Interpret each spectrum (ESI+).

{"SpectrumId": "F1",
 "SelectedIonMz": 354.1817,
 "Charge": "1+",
 "peakList": {"74.0969": [151, "C4H12N+"], "130.0650": [165, "C9H8N+"], "138.0546": [160, "C7H8NO2+"], "181.0761": [459, "C12H9N2+"], "209.1070": [657, "C14H13N2+"], "209.1283": [265, "C11H17N2O2+"], "237.1237": [1000, "C12H17N2O3+"], "265.1203": 369, "308.1758": [938, "C19H22N3O+"], "354.1820": [553, "C20H24N3O3+ precursor"]}}
Ion formula C20H24N3O3+; adduct and structure open. tR 3.4 min.

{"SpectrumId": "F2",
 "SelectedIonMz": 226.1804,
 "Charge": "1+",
 "peakList": {"69.0705": [306, "C5H9+"], "81.0704": [574, "C6H9+"], "83.0861": [652, "C6H11+"], "95.0861": [452, "C7H11+"], "97.1016": [398, "C7H13+"], "107.0859": [362, "C8H11+"], "121.1015": [329, "C9H13+"], "163.1482": [504, "C12H19+"], "180.1748": [1000, "C12H22N+"], "226.1803": [894, "C13H24NO2+ precursor"]}}
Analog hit: FA 13:1;O2 | [M+H-H2O]+ | delta -0.9840 | +HN -O. (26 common, 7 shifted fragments) Ion formula C13H24NO2+. Probably O replaced by NH (such as acid to amide); the site is not known. Treat the relationship as a lead only. tR 3.4 min.

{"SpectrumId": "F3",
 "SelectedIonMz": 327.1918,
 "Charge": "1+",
 "peakList": {"57.0706": [87, "C4H9+"], "70.0658": [409, "C4H8N+"], "72.0815": [327, "C4H10N+"], "85.0653": 27, "116.0709": [1000, "C5H10NO2+"], "121.0652": [48, "C8H9O+"], "147.0441": 26, "184.1331": [103, "C10H18NO2+"], "186.0917": 32, "214.0863": [316, "C13H12NO2+"]}}
C16H27N2O5+; most likely C16H26N2O5 as [M+H]+. No structure assigned. Likely class: Carboxylic acids and derivatives. tR 3.4 min.
Possible structures for C16H26N2O5 [M+H]+ (probability): CC(C)CC(=O)C(=O)NC(C(=O)N1CCCC1C(=O)O)C(C)C (in silico): 0.07; CCC(C)C(=O)C(=O)NC(C(=O)N1CCCC1C(=O)O)C(C)C (in silico): 0.05; something else: 0.88

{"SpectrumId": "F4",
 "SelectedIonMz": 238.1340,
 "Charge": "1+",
 "peakList": {"53.0394": 9, "80.0501": [45, "C5H6N+"], "109.0764": [19, "C6H9N2+"], "117.0576": 17, "121.0763": [352, "C7H9N2+"], "130.0654": [28, "C9H8N+"], "139.0867": 232, "145.0760": 10, "223.1108": 18, "238.1339": [1000, "C15H16N3+ precursor"]}}
C15H16N3+; most likely C15H15N3 as [M+H]+. No structure assigned. Likely class: Indoles and derivatives. tR 3.4 min.
Possible structures for C15H15N3 [M+H]+ (probability): Cc1cnc(Cc2c[nH]c3ccccc23)c(C)n1 (in silico): 0.08; Cc1cnc(C)c(Cc2c[nH]c3ccccc23)n1 (in silico): 0.07; something else: 0.85

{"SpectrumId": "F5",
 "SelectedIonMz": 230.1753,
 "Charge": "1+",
 "peakList": {"57.0706": [47, "C4H9+"], "69.0706": 31, "71.0862": [147, "C5H11+"], "72.0814": [109, "C4H10N+"], "85.0654": 36, "86.0970": [1000, "C5H12N+"], "99.0809": [95, "C6H11O+"], "132.1021": [323, "C6H14NO2+"], "184.1335": 19, "184.1697": 29}}
C12H24NO3+; most likely C12H23NO3 as [M+H]+. No structure assigned. Likely class: Carboxylic acids and derivatives. tR 3.4 min.

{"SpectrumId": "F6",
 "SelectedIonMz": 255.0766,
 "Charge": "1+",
 "peakList": {"80.9485": 51, "138.0184": [119, "C6H4NO3+"], "156.0124": 25, "157.0148": 33, "170.0601": 29, "181.0768": [86, "C12H9N2+"], "186.0914": 39, "209.0717": 31, "227.0816": [1000, "C13H11N2O2+"], "255.0767": [540, "C14H11N2O3+ precursor"]}}
C14H11N2O3+; most likely C14H10N2O3 as [M+H]+. No structure assigned. tR 3.4 min.
Possible structures for C14H10N2O3 [M+H]+ (probability): 9H-Pyrido(3,4-b)indole-3-carboxylic acid, 1-acetyl-, CC(=O)c1nc(C(=O)O)cc2c1[nH]c1ccccc12: 0.15; O=C(O)c1cc2c([nH]c3ccccc32)c(C=CO)n1 (in silico): 0.05; 5-methyl-4-oxo-1H-1,10-phenanthroline-2-carboxylic acid, Cc1cc2cccnc2c2[nH]c(C(=O)O)cc(=O)c12: 0.03; something else: 0.77

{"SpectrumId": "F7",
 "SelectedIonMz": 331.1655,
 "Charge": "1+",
 "peakList": {"86.0968": [78, "C5H12N+"], "120.0448": [79, "C7H6NO+"], "121.0649": [283, "C8H9O+"], "144.0444": [112, "C9H6NO+"], "147.0443": [131, "C9H7O2+"], "186.0915": [113, "C12H12NO+"], "196.0752": [84, "C13H10NO+"], "200.0710": [75, "C12H10NO2+"], "214.0864": [1000, "C13H12NO2+"], "227.0819": [112, "C13H11N2O2+"]}}
Ion formula C18H23N2O4+; adduct and structure open. tR 3.4 min.

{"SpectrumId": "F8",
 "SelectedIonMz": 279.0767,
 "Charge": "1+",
 "peakList": {"80.0502": 40, "136.1123": 98, "205.0535": 11, "205.0762": [444, "C14H9N2+"], "220.8987": 14, "220.9233": 15, "233.0711": [556, "C15H9N2O+"], "251.0816": [1000, "C15H11N2O2+"], "279.0765": [691, "C16H11N2O3+ precursor"]}}
C16H11N2O3+; most likely C16H10N2O3 as [M+H]+. No structure assigned. tR 3.5 min.
Possible structures for C16H10N2O3 [M+H]+ (probability): 1-(furan-3-yl)-9H-pyrido[3,4-b]indole-3-carboxylic acid, O=C(O)c1cc2c([nH]c3ccccc32)c(-c2ccoc2)n1: 0.24; Dehydroxymethylflazine, O=C(O)c1cc2c([nH]c3ccccc32)c(-c2ccco2)n1: 0.23; O=C(O)C(=O)c1c[nH]c2c1ccc1c3ccccc3[nH]c12: 0.04; 11-oxo-5,10-dihydroindolo[3,2-b]quinoline-9-carboxylic acid, O=C(O)c1cccc2c1[nH]c1c(=O)c3ccccc3[nH]c12: 0.03; something else: 0.46

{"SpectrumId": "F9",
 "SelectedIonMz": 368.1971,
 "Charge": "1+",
 "peakList": {"68.0502": [101, "C4H6N+"], "74.0968": [100, "C4H12N+"], "86.0971": [251, "C5H12N+"], "153.1391": [166, "C9H17N2+"], "181.1337": [1000, "C10H17N2O+"], "209.1080": [70, "C14H13N2+"], "209.1282": [456, "C11H17N2O2+"], "251.1383": 117, "322.1913": [136, "C20H24N3O+"], "368.1972": [105, "C21H26N3O3+ precursor"]}}
Ion formula C21H26N3O3+; adduct and structure open. tR 3.5 min.

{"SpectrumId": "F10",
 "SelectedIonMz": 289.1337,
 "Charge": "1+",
 "peakList": {"86.0602": [72, "C4H8NO+"], "91.0544": [100, "C7H7+"], "117.0703": [531, "C9H9+"], "143.0728": [92, "C10H9N+•"], "146.0595": [86, "C9H8NO+"], "156.0807": [201, "C11H10N+"], "158.0962": [653, "C11H12N+"], "222.8963": 77, "259.1233": [312, "C18H15N2+"], "289.1343": [1000, "C19H17N2O+ precursor"]}}
Ion formula C19H17N2O+; adduct and structure open. tR 3.5 min.

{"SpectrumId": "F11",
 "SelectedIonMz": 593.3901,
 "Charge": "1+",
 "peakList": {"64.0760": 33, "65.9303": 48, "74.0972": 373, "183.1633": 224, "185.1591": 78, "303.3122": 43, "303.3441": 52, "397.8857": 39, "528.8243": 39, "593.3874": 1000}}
No confident match or formula. tR 3.5 min.

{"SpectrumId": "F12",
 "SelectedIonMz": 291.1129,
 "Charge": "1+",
 "peakList": {"91.0546": [78, "C7H7+"], "105.0703": [64, "C8H9+"], "218.0956": 63, "219.0805": [382, "C16H11O+"], "234.1249": 29, "235.1269": 94, "246.0914": [1000, "C17H12NO+"], "264.1022": [895, "C17H14NO2+"], "291.1138": [350, "C18H15N2O2+ precursor"]}}
Best ion formula, uncertain: C18H15N2O2+. tR 3.5 min.

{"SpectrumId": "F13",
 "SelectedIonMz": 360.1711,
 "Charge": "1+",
 "peakList": {"68.0502": [458, "C4H6N+"], "70.0658": [89, "C4H8N+"], "74.0968": [100, "C4H12N+"], "120.0810": [1000, "C8H10N+"], "156.0809": [359, "C11H10N+"], "168.0810": [256, "C12H10N+"], "187.1232": [141, "C12H15N2+"], "213.1019": [92, "C13H13N2O+"], "215.1182": [949, "C13H15N2O+"], "243.1131": [91, "C14H15N2O2+"]}}
C22H22N3O2+; most likely C22H21N3O2 as [M+H]+. No structure assigned. tR 3.5 min.

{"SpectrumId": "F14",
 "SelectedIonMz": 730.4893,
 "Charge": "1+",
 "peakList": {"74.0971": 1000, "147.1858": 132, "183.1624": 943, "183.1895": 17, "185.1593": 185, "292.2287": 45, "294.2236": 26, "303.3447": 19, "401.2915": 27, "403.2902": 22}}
No annotation. tR 3.5 min.

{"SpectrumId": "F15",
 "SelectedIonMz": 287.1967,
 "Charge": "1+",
 "peakList": {"57.0706": [186, "C4H9+"], "71.0862": [346, "C5H11+"], "81.0705": [150, "C6H9+"], "85.1016": [168, "C6H13+"], "87.0559": [529, "C3H7N2O+"], "88.0399": [569, "C3H6NO2+"], "95.0861": [174, "C7H11+"], "133.0610": [1000, "C4H9N2O3+"], "155.1431": [311, "C10H19O+"], "270.1699": [170, "C14H24NO4+"]}}
C14H27N2O4+; most likely C14H26N2O4 as [M+H]+. No structure assigned. Likely class: Carboxylic acids and derivatives. tR 3.6 min.
Possible structures for C14H26N2O4 [M+H]+ (probability): Asn-C10:0, CCCCCCCCCC(=O)NC(CC(N)=O)C(=O)O (in silico): 0.11; 2-amino-4-(decanoylamino)-4-oxobutanoic acid, CCCCCCCCCC(=O)NC(=O)CC(N)C(=O)O: 0.03; something else: 0.86

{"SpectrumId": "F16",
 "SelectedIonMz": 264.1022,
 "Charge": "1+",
 "peakList": {"105.0339": [334, "C7H5O+"], "118.0655": [288, "C8H8N+"], "119.0491": [114, "C8H7O+"], "120.0810": 97, "130.0652": [44, "C9H8N+"], "144.0446": [163, "C9H6NO+"], "147.0442": [1000, "C9H7O2+"], "166.0864": 44, "246.0913": [66, "C17H12NO+"], "264.1019": [461, "C17H14NO2+ precursor"]}}
Ion formula C17H14NO2+; adduct and structure open. tR 3.6 min.

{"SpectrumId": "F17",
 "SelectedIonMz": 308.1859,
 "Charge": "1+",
 "peakList": {"57.0706": [237, "C4H9+ from *CCCC"], "62.9825": 35, "119.0495": [77, "C8H7O+"], "123.0443": [105, "C7H7O2+"], "127.1120": [44, "C8H15O+ from *C(=O)CCCCCCC"], "136.0759": [1000, "C8H10NO+ tyrosine immonium"], "147.0444": [66, "C9H7O2+"], "165.0548": [587, "C9H9O3+ from *C(Cc1ccc(O)cc1)C(=O)O"], "182.0813": [488, "C9H12NO3+ from *NC(Cc1ccc(O)cc1)C(=O)O"], "290.2108": 54}}
Tyr-C8:0, C17H25NO4, [M+H]+, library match (level 2). SMILES CCCCCCCC(=O)NC(Cc1ccc(O)cc1)C(=O)O. tR 3.6 min.

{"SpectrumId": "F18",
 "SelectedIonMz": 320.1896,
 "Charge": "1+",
 "peakList": {"56.0502": [398, "C3H6N+"], "74.0243": [621, "C2H4NO2+"], "75.0269": 255, "91.0544": [79, "C7H7+"], "102.0551": [93, "C4H8NO2+"], "149.0267": [168, "C5H9O3S+"], "166.0535": [770, "C5H12NO3S+"], "210.1859": [273, "C13H24NO+"], "256.1907": [1000, "C14H26NO3+"], "274.1050": 85}}
C15H30NO4S+; most likely C15H29NO4S as [M+H]+. No structure assigned. Likely class: Carboxylic acids and derivatives. tR 3.6 min.
Possible structures for C15H29NO4S [M+H]+ (probability): 2-(decanoylamino)-4-methylsulfinylbutanoic acid, CCCCCCCCCC(=O)NC(CCS(C)=O)C(=O)O (in silico): 0.12; something else: 0.88

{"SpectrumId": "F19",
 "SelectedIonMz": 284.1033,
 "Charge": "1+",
 "peakList": {"84.0448": [47, "C4H6NO+"], "86.0967": 26, "102.0557": [75, "C4H8NO2+"], "130.0653": [68, "C9H8N+"], "167.0602": [42, "C11H7N2+"], "185.0710": [846, "C11H9N2O+"], "213.0659": [624, "C12H9N2O2+"], "219.9590": 39, "238.0976": [1000, "C14H12N3O+"], "284.1029": [296, "C15H14N3O3+ precursor"]}}
C15H14N3O3+; most likely C15H13N3O3 as [M+H]+. No structure assigned. tR 3.6 min.
Possible structures for C15H13N3O3 [M+H]+ (probability): 2-(9H-pyrido[3,4-b]indole-3-carbonylamino)propanoic acid, CC(NC(=O)c1cc2c(cn1)[nH]c1ccccc12)C(=O)O: 0.29; CC(NC(=O)c1nccc2c1[nH]c1ccccc12)C(=O)O (in silico): 0.15; something else: 0.56

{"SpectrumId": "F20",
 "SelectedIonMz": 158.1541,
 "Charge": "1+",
 "peakList": {"57.0706": [174, "C4H9+"], "72.0815": 16, "74.0607": [20, "C3H8NO+"], "88.0763": [46, "C4H10NO+"], "97.0081": 57, "102.0918": [423, "C5H12NO+"], "106.9924": 45, "113.0600": 18, "125.0028": 176, "158.1541": [1000, "C9H20NO+ precursor"]}}
Ion formula C9H20NO+; adduct and structure open. tR 3.7 min.

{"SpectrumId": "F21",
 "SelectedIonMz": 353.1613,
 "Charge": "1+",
 "peakList": {"74.0974": [62, "C4H12N+"], "75.1006": 34, "212.0819": [1000, "C12H10N3O+"], "212.1036": [40, "C9H14N3O3+"], "239.0943": 95, "240.0766": [218, "C13H10N3O2+"], "289.1451": [84, "C18H17N4+"], "303.3246": 46, "307.1558": [522, "C18H19N4O+"], "353.1623": [353, "C19H21N4O3+ precursor"]}}
C19H21N4O3+; most likely C19H20N4O3 as [M+H]+. No structure assigned. tR 3.7 min.

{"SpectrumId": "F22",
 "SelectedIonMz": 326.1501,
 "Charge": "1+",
 "peakList": {"70.0656": [70, "C4H8N+"], "130.0654": [202, "C9H8N+"], "151.0497": [100, "C7H7N2O2+"], "159.0916": [71, "C10H11N2+"], "185.0711": [790, "C11H9N2O+"], "213.0659": [1000, "C12H9N2O2+"], "262.0969": 95, "280.1075": 70, "280.1438": 361, "326.1513": [139, "C18H20N3O3+ precursor"]}}
C18H20N3O3+; most likely C18H19N3O3 as [M+H]+. No structure assigned. tR 3.7 min.

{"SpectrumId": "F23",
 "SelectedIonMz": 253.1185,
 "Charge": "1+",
 "peakList": {"69.0704": [41, "C5H9+"], "86.0970": [843, "C5H12N+"], "112.0397": [81, "C5H6NO2+"], "123.0919": [226, "C7H11N2+"], "124.0956": 148, "130.0653": [187, "C9H8N+"], "131.0688": 197, "140.0345": [206, "C6H6NO3+"], "151.0501": [83, "C7H7N2O2+"], "207.1129": [1000, "C11H15N2O2+"]}}
C12H17N2O4+; most likely C12H16N2O4 as [M+H]+. No structure assigned. Likely class: Carboxylic acids and derivatives. tR 3.7 min.
Possible structures for C12H16N2O4 [M+H]+ (probability): CCC(C)C(NC(=O)c1ncccc1O)C(=O)O: 0.16; something else: 0.84

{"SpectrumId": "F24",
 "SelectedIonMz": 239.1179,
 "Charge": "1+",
 "peakList": {"94.0293": [468, "C5H4NO+"], "116.0497": [66, "C8H6N+"], "118.0653": [160, "C8H8N+"], "168.0809": [89, "C12H10N+"], "182.0843": [81, "C12H10N2+•"], "196.0999": [82, "C13H12N2+•"], "197.1073": [734, "C13H13N2+"], "211.0861": 60, "221.1089": 188, "239.1174": [1000, "C15H15N2O+ precursor"]}}
Ion formula C15H15N2O+; adduct and structure open. tR 3.7 min.

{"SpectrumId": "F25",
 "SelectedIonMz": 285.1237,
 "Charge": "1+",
 "peakList": {"94.0656": [400, "C6H8N+"], "96.0813": [522, "C6H10N+"], "112.0761": [312, "C6H10NO+"], "118.0654": [150, "C8H8N+"], "130.0653": [323, "C9H8N+"], "140.0707": [1000, "C7H10NO2+"], "144.0447": [339, "C9H6NO+"], "184.1121": [179, "C13H14N+"], "228.1020": [227, "C14H14NO2+"], "239.1185": [208, "C15H15N2O+"]}}
C16H17N2O3+; most likely C16H16N2O3 as [M+H]+. No structure assigned. tR 3.7 min.

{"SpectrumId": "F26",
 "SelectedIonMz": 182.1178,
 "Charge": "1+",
 "peakList": {"68.0502": [160, "C4H6N+"], "69.0705": [90, "C5H9+"], "80.0501": [974, "C5H6N+"], "94.0657": [230, "C6H8N+"], "97.0653": 20, "126.0552": [168, "C6H8NO2+"], "136.1122": [1000, "C9H14N+"], "154.1229": 18, "154.1425": 67, "182.1179": [452, "C10H16NO2+ precursor"]}}
C10H16NO2+; most likely C10H15NO2 as [M+H]+. No structure assigned. Likely class: Carboxylic acids and derivatives. tR 3.7 min.
Possible structures for C10H15NO2 [M+H]+ (probability): 4-methyl-2-(1h-pyrrol-1-yl)pentanoic acid, CC(C)CC(C(=O)O)n1cccc1: 0.24; 3-methyl-2-pyrrol-1-ylpentanoic acid, CCC(C)C(C(=O)O)n1cccc1: 0.06; something else: 0.70

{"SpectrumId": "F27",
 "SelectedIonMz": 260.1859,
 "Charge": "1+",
 "peakList": {"57.0706": [124, "C4H9+ from *CCCC"], "60.0451": [442, "C2H6NO+"], "71.0862": [178, "C5H11+ from *CCCCC"], "85.1018": [90, "C6H13+ from *CCCCCC"], "88.0399": [163, "C3H6NO2+"], "95.0860": [82, "C7H11+"], "106.0503": [1000, "C3H8NO3+"], "147.0634": 82, "155.1432": [55, "C10H19O+ from *C(=O)CCCCCCCCC"], "242.0999": 58}}
[M+H]+, C13H25NO4, CCCCCCCCCC(=O)NC(CO)C(=O)O, Ser-C10:0 [level 2] No standard was run, so an isomer is possible. tR 3.7 min.

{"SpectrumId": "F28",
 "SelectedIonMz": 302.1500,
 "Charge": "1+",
 "peakList": {"74.0970": [85, "C4H12N+"], "86.0970": [1000, "C5H12N+"], "116.8831": 26, "130.0252": 23, "132.1022": 40, "188.0810": 25, "189.0661": [346, "C10H9N2O2+"], "200.0807": 47, "256.1444": [937, "C15H18N3O+"], "302.1478": [106, "C16H20N3O3+ precursor"]}}
C16H20N3O3+; most likely C16H19N3O3 as [M+H]+. No structure assigned. tR 3.8 min.
Possible structures for C16H19N3O3 [M+H]+ (probability): CC(C)CC(NC(=O)c1cc(-c2ccccc2)n[nH]1)C(=O)O: 0.14; CC(C)CC(NC(=O)C(C#N)=CNc1ccccc1)C(=O)O: 0.05; CC(C)CC(NC(=O)c1ccn(-c2ccccc2)n1)C(=O)O: 0.05; something else: 0.76

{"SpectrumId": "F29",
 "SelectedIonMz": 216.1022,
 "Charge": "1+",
 "peakList": {"68.0501": [115, "C4H6N+ from *n1cccc1"], "80.0501": [54, "C5H6N+"], "91.0547": [263, "C7H7+ benzyl/tropylium"], "103.0546": [212, "C8H7+"], "107.0496": [179, "C7H7O+"], "131.0493": [219, "C9H7O+"], "168.0808": [169, "C12H10N+"], "170.0964": [1000, "C12H12N+"], "188.1263": 168, "216.1016": [392, "C13H14NO2+ precursor"]}}
Neutral formula C13H13NO2 ([M+H]+); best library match 3-phenyl-2-pyrrolylpropanoic acid, SMILES O=C(O)C(Cc1ccccc1)n1cccc1. (Phenylpropanoic acids). tR 3.8 min.

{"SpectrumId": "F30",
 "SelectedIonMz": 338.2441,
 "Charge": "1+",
 "peakList": {"74.0972": 22, "83.0609": [15, "C4H7N2+"], "93.0456": [16, "C5H5N2+"], "95.0609": [46, "C5H7N2+"], "110.0716": [1000, "C5H8N3+"], "156.0769": [709, "C6H10N3O2+"], "220.0481": 20, "292.2384": [29, "C17H30N3O+"], "320.2329": 17, "338.2437": [102, "C18H32N3O3+ precursor"]}}
[M+H]+ of C18H31N3O3; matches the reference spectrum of CCCCCCCCCCCC(=O)NC(Cc1c[nH]cn1)C(=O)O. Ambiguous: His-C12:0 fits too. tR 3.8 min.

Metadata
Species: Bacillus subtilis
Treatment: sulfadimethoxine
Title: ChemProp2-Xenobiotic Metabolism
MassIVE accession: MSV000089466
